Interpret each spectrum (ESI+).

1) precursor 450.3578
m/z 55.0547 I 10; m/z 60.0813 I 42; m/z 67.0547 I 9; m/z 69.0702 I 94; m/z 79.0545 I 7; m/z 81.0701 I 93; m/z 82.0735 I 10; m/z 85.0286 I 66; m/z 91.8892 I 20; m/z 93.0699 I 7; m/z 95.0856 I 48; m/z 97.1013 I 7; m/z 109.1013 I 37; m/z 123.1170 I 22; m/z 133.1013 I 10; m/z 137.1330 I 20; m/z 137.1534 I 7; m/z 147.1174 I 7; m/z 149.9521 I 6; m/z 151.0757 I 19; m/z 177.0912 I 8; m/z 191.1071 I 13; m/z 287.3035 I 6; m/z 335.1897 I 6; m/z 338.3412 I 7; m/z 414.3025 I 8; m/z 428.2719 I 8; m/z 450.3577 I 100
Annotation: Ion formula C27H48NO4+; adduct and structure open. Estimated probability 0.99. It comes off at 5.2 min.
Assigned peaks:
  55.0547 C4H7+
  60.0813 C3H10N+
  67.0547 C5H7+
  69.0702 C5H9+
  79.0545 C6H7+
  81.0701 C6H9+
  85.0286 C4H5O2+
  93.0699 C7H9+
  95.0856 C7H11+
  97.1013 C7H13+
  109.1013 C8H13+
  123.1170 C9H15+
  133.1013 C10H13+
  137.1330 C10H17+
  147.1174 C11H15+
  151.0757 C9H11O2+
  177.0912 C11H13O2+
  191.1071 C12H15O2+
  338.3412 C22H44NO+
  450.3577 C27H48NO4+ precursor

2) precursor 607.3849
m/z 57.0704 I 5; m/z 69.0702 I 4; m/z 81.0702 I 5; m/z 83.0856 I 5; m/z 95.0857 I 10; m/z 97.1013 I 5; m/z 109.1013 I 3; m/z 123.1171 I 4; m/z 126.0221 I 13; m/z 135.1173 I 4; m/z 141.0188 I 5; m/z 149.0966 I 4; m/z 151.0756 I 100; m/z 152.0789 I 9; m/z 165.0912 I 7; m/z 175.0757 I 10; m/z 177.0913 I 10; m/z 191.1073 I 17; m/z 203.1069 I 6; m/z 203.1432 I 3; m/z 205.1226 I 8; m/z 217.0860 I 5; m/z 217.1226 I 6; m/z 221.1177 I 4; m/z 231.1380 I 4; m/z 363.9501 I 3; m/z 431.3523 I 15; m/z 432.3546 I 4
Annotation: Ion formula C34H55O9+; adduct and structure open. Likely class: Prenol lipids. Estimated probability 0.97. It comes off at 5.0 min.
Assigned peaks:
  57.0704 C4H9+
  69.0702 C5H9+
  81.0702 C6H9+
  83.0856 C6H11+
  95.0857 C7H11+
  97.1013 C7H13+
  123.1171 C9H15+
  135.1173 C10H15+
  141.0188 C6H5O4+
  151.0756 C9H11O2+
  165.0912 C10H13O2+
  175.0757 C11H11O2+
  177.0913 C11H13O2+
  191.1073 C12H15O2+
  203.1069 C13H15O2+
  205.1226 C13H17O2+
  217.0860 C13H13O3+
  217.1226 C14H17O2+
  431.3523 C28H47O3+

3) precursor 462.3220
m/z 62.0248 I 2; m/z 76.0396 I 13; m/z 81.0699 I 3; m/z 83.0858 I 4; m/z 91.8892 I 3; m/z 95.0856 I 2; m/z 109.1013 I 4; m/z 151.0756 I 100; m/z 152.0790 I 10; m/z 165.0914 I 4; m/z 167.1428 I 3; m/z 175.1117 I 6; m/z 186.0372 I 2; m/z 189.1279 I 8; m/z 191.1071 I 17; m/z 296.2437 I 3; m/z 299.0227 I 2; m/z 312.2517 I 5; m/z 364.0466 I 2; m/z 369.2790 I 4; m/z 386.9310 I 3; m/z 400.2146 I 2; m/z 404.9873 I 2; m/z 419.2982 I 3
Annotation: C27H44NO5+; most likely C27H43NO5 as [M+H]+. No structure assigned. Estimated probability 0.97. It comes off at 5.6 min.
Ranked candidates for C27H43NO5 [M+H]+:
  0.20 Cc1c(O)cc2c(c1C)OC(C)(CCCC(C)CCCC(C)CCC(=O)NCC(=O)O)CC2 (in silico)
  0.80 none of these
Assigned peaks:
  76.0396 C2H6NO2+
  151.0756 C9H11O2+
  175.1117 C12H15O+
  189.1279 C13H17O+
  191.1071 C12H15O2+

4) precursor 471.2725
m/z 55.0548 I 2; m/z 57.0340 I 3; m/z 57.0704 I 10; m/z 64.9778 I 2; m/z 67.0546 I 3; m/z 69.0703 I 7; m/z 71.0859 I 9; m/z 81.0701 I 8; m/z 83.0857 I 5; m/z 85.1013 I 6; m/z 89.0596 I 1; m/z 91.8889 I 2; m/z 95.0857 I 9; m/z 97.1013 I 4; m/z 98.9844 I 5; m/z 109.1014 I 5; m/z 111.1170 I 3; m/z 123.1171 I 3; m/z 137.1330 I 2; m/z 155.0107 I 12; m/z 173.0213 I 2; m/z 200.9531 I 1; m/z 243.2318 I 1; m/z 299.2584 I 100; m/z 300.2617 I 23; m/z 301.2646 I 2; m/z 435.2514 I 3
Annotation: Lipid LPG 15:0 (C21H43O9P, [M+H]+); chains and positions are not fixed. Estimated probability 0.93. It comes off at 5.2 min.
Assigned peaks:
  57.0704 C4H9+
  69.0703 C5H9+
  71.0859 C5H11+
  81.0701 C6H9+
  83.0857 C6H11+
  85.1013 C6H13+
  95.0857 C7H11+
  98.9844 H4O4P+
  109.1014 C8H13+
  155.0107 C3H8O5P+
  299.2584 C18H35O3+

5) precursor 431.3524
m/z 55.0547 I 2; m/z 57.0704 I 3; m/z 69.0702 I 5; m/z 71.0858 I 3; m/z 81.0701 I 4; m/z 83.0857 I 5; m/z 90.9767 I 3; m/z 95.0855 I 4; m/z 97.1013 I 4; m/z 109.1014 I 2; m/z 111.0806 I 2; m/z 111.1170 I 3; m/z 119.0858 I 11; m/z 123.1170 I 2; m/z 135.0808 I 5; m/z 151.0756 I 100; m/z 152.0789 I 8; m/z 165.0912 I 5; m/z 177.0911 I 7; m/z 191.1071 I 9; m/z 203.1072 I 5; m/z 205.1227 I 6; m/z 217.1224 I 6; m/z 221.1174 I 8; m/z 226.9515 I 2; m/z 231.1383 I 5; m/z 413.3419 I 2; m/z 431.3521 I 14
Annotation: Ion formula C28H47O3+; adduct and structure open. Estimated probability 1.00. Co-elutes with scan 2, which gives this ion as a fragment: possibly formed in the source. It comes off at 5.0 min.
Assigned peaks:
  69.0702 C5H9+
  81.0701 C6H9+
  83.0857 C6H11+
  119.0858 C9H11+
  135.0808 C9H11O+
  151.0756 C9H11O2+
  165.0912 C10H13O2+
  177.0911 C11H13O2+
  191.1071 C12H15O2+
  203.1072 C13H15O2+
  205.1227 C13H17O2+
  217.1224 C14H17O2+
  221.1174 C13H17O3+
  231.1383 C15H19O2+
  431.3521 C28H47O3+ precursor

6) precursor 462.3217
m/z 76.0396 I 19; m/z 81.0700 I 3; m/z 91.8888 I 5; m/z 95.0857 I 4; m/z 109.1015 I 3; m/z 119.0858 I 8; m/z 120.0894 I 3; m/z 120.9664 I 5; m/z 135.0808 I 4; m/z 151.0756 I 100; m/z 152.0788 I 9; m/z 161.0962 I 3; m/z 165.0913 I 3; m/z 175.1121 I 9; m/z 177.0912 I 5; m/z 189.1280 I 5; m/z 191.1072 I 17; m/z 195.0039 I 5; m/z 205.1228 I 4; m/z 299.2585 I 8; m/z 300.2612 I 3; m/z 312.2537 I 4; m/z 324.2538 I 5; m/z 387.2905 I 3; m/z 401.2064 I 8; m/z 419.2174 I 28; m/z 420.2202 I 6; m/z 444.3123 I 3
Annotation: C27H44NO5+; most likely C27H43NO5 as [M+H]+. No structure assigned. Estimated probability 0.94. It comes off at 5.0 min.
Ranked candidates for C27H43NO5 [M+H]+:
  0.20 Cc1c(O)cc2c(c1C)OC(C)(CCCC(C)CCCC(C)CCC(=O)NCC(=O)O)CC2 (in silico)
  0.80 none of these
Assigned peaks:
  76.0396 C2H6NO2+
  95.0857 C7H11+
  119.0858 C9H11+
  135.0808 C9H11O+
  151.0756 C9H11O2+
  175.1121 C12H15O+
  177.0912 C11H13O2+
  189.1280 C13H17O+
  191.1072 C12H15O2+
  299.2585 C18H35O3+
  312.2537 C18H34NO3+
  324.2538 C19H34NO3+

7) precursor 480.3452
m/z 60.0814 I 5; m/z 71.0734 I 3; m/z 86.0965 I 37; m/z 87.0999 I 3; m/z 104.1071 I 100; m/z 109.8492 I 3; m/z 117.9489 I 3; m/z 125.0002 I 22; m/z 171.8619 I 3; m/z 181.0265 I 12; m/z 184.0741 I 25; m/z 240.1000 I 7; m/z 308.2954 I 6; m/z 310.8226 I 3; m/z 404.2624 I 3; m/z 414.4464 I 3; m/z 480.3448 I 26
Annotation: Ion formula C24H51NO6P+; adduct and structure open. Estimated probability 1.00. It comes off at 5.4 min.
Assigned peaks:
  60.0814 C3H10N+
  86.0965 C5H12N+
  104.1071 C5H14NO+
  125.0002 C2H6O4P+
  181.0265 C5H10O5P+
  184.0741 C5H15NO4P+
  240.1000 C8H19NO5P+
  308.2954 C20H38NO+
  480.3448 C24H51NO6P+ precursor

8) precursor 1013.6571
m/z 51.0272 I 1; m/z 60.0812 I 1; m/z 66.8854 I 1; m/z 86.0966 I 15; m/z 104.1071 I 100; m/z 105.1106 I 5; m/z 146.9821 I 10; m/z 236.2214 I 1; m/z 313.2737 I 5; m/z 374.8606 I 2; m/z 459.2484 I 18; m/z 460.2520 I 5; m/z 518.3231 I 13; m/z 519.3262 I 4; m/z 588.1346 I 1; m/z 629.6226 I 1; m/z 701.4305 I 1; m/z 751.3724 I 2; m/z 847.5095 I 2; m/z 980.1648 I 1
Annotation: Ion formula C48H100N2NaO14P2+; adduct and structure open. Likely class: Glycerophospholipids. Estimated probability 0.99. It comes off at 5.3 min.
Assigned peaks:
  86.0966 C5H12N+
  104.1071 C5H14NO+
  146.9821 C2H5NaO4P+
  518.3231 C24H50NNaO7P+

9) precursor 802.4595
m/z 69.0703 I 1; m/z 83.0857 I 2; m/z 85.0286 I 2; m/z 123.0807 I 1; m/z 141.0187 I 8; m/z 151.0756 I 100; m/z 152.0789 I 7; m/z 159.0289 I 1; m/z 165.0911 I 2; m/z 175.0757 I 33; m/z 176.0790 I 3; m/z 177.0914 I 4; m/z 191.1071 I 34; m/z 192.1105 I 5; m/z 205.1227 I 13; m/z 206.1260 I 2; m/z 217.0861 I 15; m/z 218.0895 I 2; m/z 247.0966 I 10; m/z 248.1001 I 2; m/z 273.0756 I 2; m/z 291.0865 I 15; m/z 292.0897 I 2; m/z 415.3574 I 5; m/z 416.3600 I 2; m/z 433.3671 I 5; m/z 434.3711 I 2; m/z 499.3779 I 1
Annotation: No confident match or formula. It comes off at 5.1 min.

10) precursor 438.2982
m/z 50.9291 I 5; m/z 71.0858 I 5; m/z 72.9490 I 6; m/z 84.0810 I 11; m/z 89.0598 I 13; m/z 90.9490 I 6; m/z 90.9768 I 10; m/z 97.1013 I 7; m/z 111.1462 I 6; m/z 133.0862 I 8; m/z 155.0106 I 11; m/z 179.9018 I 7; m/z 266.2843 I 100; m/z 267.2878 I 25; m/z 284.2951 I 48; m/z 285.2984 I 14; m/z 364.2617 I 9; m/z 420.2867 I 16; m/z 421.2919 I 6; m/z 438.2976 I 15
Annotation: C21H44NO6P, [M+H]+: LPE O-16:1 or an isomer (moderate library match). It comes off at 5.4 min.
Assigned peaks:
  84.0810 C5H10N+
  97.1013 C7H13+
  155.0106 C3H8O5P+
  266.2843 C18H36N+
  284.2951 C18H38NO+
  364.2617 C18H39NO4P+
  438.2976 C21H45NO6P+ precursor

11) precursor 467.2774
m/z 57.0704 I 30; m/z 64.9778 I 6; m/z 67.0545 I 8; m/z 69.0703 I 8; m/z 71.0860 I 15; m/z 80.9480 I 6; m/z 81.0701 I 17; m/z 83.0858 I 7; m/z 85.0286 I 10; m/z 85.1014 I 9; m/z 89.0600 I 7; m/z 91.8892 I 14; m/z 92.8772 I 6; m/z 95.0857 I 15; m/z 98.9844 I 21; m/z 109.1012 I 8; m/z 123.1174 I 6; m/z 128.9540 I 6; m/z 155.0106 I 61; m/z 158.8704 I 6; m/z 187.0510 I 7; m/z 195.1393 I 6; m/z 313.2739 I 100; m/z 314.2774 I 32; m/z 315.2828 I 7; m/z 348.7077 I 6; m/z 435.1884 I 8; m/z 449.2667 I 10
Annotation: Ion formula C27H40NaO5+; adduct and structure open. Another ion of the same compound would help confirm this. Estimated probability 0.97. It comes off at 5.7 min.
Assigned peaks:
  57.0704 C4H9+
  67.0545 C5H7+
  69.0703 C5H9+
  71.0860 C5H11+
  81.0701 C6H9+
  83.0858 C6H11+
  85.0286 C4H5O2+
  85.1014 C6H13+
  95.0857 C7H11+
  109.1012 C8H13+
  123.1174 C9H15+
  313.2739 C19H37O3+
  449.2667 C27H38NaO4+

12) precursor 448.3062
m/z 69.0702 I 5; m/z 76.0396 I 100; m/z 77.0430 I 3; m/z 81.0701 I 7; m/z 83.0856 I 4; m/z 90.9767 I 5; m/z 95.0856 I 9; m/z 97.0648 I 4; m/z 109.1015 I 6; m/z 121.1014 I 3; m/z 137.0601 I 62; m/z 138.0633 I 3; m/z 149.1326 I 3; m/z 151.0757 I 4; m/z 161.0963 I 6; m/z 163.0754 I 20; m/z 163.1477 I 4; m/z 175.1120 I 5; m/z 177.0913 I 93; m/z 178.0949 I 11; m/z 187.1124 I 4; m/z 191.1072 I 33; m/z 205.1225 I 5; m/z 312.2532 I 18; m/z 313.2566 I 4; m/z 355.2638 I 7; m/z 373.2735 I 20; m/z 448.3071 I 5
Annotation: Ion formula C26H42NO5+; adduct and structure open. Estimated probability 0.94. It comes off at 5.4 min.
Assigned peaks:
  69.0702 C5H9+
  76.0396 C2H6NO2+
  81.0701 C6H9+
  83.0856 C6H11+
  95.0856 C7H11+
  97.0648 C6H9O+
  109.1015 C8H13+
  137.0601 C8H9O2+
  151.0757 C9H11O2+
  161.0963 C11H13O+
  163.0754 C10H11O2+
  175.1120 C12H15O+
  177.0913 C11H13O2+
  191.1072 C12H15O2+
  205.1225 C13H17O2+
  312.2532 C18H34NO3+
  355.2638 C24H35O2+
  373.2735 C24H37O3+
  448.3071 C26H42NO5+ precursor

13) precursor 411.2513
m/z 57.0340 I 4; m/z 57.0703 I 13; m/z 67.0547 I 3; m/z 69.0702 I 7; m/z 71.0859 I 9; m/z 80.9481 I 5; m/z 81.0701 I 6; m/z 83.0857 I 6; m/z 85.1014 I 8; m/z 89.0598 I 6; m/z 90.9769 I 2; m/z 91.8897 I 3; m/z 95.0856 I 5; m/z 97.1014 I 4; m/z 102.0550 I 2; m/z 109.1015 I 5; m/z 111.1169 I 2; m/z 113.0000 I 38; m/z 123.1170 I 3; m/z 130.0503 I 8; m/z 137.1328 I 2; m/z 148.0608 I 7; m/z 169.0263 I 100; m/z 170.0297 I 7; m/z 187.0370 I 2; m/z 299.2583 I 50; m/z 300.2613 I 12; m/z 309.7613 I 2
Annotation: C19H40O7P+; most likely C19H39O7P as [M+H]+. No structure assigned. Likely class: Glycerophospholipids. Estimated probability 0.91. It comes off at 5.7 min.
Assigned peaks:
  57.0703 C4H9+
  69.0702 C5H9+
  71.0859 C5H11+
  81.0701 C6H9+
  83.0857 C6H11+
  85.1014 C6H13+
  89.0598 C4H9O2+
  95.0856 C7H11+
  109.1015 C8H13+
  113.0000 CH6O4P+
  169.0263 C4H10O5P+
  299.2583 C18H35O3+

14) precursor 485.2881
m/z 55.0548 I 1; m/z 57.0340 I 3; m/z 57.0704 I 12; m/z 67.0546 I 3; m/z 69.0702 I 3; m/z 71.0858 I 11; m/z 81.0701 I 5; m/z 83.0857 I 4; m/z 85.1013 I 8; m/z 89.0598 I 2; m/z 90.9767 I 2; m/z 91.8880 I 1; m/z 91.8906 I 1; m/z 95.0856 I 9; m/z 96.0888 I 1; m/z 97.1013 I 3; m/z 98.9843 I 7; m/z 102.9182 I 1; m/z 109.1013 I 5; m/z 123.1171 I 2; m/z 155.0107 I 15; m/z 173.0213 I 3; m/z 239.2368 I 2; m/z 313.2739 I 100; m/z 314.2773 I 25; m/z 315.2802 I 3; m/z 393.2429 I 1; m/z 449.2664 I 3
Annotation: Level 3: C22H45O9P | [M+H]+ | LPG 16:0 or isomer. It comes off at 5.7 min.
Assigned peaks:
  109.1013 C8H13+
  155.0107 C3H8O5P+
  173.0213 C3H10O6P+
  239.2368 C16H31O+
  313.2739 C19H37O3+
  449.2664 C22H42O7P+

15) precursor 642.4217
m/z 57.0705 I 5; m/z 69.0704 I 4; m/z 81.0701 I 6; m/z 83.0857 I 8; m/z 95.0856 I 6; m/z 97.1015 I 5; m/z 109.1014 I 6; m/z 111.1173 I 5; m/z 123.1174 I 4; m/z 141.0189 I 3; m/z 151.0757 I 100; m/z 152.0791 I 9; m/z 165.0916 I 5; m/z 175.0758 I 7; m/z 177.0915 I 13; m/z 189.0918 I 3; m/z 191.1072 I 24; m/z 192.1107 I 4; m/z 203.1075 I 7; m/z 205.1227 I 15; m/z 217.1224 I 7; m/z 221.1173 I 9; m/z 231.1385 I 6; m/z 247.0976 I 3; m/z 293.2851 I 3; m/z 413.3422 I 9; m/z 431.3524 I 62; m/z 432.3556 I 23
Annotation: C34H60NO10+; most likely C34H56O10 as [M+NH4]+. No structure assigned. Estimated probability 0.97. It comes off at 5.0 min.
Assigned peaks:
  57.0705 C4H9+
  69.0704 C5H9+
  81.0701 C6H9+
  83.0857 C6H11+
  95.0856 C7H11+
  97.1015 C7H13+
  109.1014 C8H13+
  111.1173 C8H15+
  151.0757 C9H11O2+
  165.0916 C10H13O2+
  175.0758 C11H11O2+
  177.0915 C11H13O2+
  191.1072 C12H15O2+
  203.1075 C13H15O2+
  205.1227 C13H17O2+
  217.1224 C14H17O2+
  221.1173 C13H17O3+
  231.1385 C15H19O2+
  413.3422 C28H45O2+
  431.3524 C28H47O3+

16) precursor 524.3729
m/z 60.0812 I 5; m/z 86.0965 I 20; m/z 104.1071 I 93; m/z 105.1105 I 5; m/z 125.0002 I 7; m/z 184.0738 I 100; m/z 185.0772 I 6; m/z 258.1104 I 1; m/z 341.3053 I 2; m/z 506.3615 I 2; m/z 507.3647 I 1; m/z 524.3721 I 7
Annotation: lysophosphatidylcholine; LPC 18:0; C26H54NO7P; [M+H]+. It comes off at 5.8 min.
Assigned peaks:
  60.0812 C3H10N+
  86.0965 C5H12N+
  104.1071 C5H14NO+
  125.0002 C2H6O4P+
  184.0738 C5H15NO4P+
  524.3721 C26H55NO7P+ precursor

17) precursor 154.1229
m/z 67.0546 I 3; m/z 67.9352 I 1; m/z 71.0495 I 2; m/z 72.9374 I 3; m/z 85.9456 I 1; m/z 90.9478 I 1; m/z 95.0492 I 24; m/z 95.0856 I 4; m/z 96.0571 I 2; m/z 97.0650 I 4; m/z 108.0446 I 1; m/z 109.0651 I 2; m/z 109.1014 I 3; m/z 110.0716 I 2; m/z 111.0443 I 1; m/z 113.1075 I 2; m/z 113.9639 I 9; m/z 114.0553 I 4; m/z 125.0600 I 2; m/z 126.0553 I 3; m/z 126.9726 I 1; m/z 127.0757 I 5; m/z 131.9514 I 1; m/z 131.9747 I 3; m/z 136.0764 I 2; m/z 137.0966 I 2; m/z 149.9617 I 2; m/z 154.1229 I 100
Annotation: Ion formula C9H16NO+; adduct and structure open. Estimated probability 0.99. It comes off at 5.1 min.
Assigned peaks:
  67.0546 C5H7+
  71.0495 C4H7O+
  95.0492 C6H7O+
  95.0856 C7H11+
  97.0650 C6H9O+
  109.0651 C7H9O+
  109.1014 C8H13+
  137.0966 C9H13O+
  154.1229 C9H16NO+ precursor

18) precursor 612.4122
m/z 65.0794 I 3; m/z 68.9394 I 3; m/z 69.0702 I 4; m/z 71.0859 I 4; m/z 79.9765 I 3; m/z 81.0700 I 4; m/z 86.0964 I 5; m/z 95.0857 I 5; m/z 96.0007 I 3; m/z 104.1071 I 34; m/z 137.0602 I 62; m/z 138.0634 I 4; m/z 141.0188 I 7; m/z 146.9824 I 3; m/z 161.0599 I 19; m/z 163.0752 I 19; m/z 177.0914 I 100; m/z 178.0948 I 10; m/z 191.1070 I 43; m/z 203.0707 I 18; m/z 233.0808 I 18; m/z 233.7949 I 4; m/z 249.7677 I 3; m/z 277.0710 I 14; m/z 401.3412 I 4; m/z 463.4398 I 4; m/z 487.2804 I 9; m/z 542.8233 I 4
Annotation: Ion formula C33H58NO9+; adduct and structure open. Estimated probability 0.94. It comes off at 5.8 min.
Assigned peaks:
  69.0702 C5H9+
  95.0857 C7H11+
  137.0602 C8H9O2+
  141.0188 C6H5O4+
  161.0599 C10H9O2+
  163.0752 C10H11O2+
  177.0914 C11H13O2+
  191.1070 C12H15O2+
  203.0707 C12H11O3+
  233.0808 C13H13O4+
  277.0710 C14H13O6+
  401.3412 C27H45O2+

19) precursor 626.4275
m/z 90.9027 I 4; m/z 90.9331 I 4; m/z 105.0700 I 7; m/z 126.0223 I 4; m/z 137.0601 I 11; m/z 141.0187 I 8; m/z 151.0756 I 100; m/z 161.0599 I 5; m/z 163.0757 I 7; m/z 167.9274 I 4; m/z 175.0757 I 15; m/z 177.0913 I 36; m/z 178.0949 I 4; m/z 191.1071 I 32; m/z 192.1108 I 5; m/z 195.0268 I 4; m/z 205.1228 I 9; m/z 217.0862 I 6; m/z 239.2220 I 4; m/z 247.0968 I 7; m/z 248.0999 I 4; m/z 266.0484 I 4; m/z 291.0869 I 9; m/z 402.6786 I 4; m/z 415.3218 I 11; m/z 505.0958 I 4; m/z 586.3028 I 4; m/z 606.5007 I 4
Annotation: C34H60NO9+; most likely C34H56O9 as [M+NH4]+. No structure assigned. Likely class: Prenol lipids. Estimated probability 0.90. It comes off at 5.6 min.
Assigned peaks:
  105.0700 C8H9+
  137.0601 C8H9O2+
  141.0187 C6H5O4+
  151.0756 C9H11O2+
  161.0599 C10H9O2+
  163.0757 C10H11O2+
  175.0757 C11H11O2+
  177.0913 C11H13O2+
  191.1071 C12H15O2+
  205.1228 C13H17O2+
  217.0862 C13H13O3+
  247.0968 C14H15O4+
  291.0869 C15H15O6+
  415.3218 C27H43O3+

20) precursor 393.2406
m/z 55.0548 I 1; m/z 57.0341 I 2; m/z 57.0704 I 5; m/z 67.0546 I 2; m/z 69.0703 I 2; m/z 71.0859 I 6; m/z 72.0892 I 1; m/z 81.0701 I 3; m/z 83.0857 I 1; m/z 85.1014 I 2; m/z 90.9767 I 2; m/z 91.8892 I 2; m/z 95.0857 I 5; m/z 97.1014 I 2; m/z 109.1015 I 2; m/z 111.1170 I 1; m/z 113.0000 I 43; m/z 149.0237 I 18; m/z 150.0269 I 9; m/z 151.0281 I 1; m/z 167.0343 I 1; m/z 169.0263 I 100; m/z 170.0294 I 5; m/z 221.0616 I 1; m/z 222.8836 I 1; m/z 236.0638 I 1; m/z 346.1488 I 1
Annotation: Ion formula C24H34NaO3+; adduct and structure open. Another ion of the same compound would help confirm this. Estimated probability 0.90. It comes off at 5.8 min.
Assigned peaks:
  57.0704 C4H9+
  71.0859 C5H11+
  95.0857 C7H11+
  149.0237 C8H5O3+
  169.0263 C9H6NaO2+

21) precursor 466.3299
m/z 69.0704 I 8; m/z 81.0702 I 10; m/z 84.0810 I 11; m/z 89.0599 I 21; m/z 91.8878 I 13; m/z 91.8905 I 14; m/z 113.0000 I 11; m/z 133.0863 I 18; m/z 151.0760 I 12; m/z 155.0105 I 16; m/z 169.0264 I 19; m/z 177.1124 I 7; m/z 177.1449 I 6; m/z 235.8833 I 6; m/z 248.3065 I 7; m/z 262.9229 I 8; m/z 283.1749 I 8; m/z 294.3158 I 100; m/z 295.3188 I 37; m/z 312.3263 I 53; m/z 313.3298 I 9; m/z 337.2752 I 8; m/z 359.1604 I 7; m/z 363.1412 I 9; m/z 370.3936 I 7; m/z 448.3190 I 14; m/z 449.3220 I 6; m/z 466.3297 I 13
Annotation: C23H49NO6P+; most likely C23H48NO6P as [M+H]+. No structure assigned. Estimated probability 0.92. It comes off at 5.9 min.
Assigned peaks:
  69.0704 C5H9+
  81.0702 C6H9+
  84.0810 C5H10N+
  113.0000 CH6O4P+
  151.0760 C9H11O2+
  155.0105 C3H8O5P+
  169.0264 C4H10O5P+
  294.3158 C20H40N+
  312.3263 C20H42NO+
  337.2752 C21H37O3+
  448.3190 C23H47NO5P+
  466.3297 C23H49NO6P+ precursor

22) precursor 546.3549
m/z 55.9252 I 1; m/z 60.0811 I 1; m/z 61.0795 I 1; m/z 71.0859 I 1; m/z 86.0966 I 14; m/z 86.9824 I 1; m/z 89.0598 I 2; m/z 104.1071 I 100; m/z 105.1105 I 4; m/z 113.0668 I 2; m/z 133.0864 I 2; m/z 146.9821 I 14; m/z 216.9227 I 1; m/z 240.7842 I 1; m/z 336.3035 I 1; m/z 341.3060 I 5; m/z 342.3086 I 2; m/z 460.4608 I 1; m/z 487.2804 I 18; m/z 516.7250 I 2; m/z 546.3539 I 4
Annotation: C26H54NO7P, seen as [M+Na]+: LPC 18:0. Branching and the place of the chain on the backbone are not determined. It comes off at 5.8 min.
Assigned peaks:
  60.0811 C3H10N+
  71.0859 C5H11+
  86.0966 C5H12N+
  104.1071 C5H14NO+
  146.9821 C2H5NaO4P+
  341.3060 C21H41O3+
  487.2804 C23H45NaO7P+
  546.3539 C26H54NNaO7P+ precursor

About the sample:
Sample origin: Homo sapiens
Instrument: Q Exactive
Preparation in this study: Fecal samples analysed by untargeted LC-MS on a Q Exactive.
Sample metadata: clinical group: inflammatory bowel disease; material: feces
Title: IBD Stool Samples Metabolomics
Tags: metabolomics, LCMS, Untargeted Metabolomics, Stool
